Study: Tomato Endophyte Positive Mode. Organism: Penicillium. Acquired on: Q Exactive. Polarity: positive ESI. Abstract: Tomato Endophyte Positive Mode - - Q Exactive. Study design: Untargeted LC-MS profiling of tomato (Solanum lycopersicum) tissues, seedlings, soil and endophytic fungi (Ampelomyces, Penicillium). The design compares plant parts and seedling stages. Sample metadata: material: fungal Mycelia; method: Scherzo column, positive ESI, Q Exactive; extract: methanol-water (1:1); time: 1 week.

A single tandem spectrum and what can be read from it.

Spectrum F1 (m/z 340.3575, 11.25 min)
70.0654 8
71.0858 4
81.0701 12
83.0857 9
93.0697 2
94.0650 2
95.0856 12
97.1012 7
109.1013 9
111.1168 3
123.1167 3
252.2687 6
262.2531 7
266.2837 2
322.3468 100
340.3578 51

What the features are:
F1 (340.3575): The ion is C22H46NO+.
Annotated peaks: 70.0654: C4H8N+; 81.0701: C6H9+; 83.0857: C6H11+; 95.0856: C7H11+; 97.1012: C7H13+; 109.1013: C8H13+; 252.2687: C17H34N+ (C5H12O lost); 322.3468: C22H44N+ (H2O lost); 340.3578: C22H46NO+ precursor
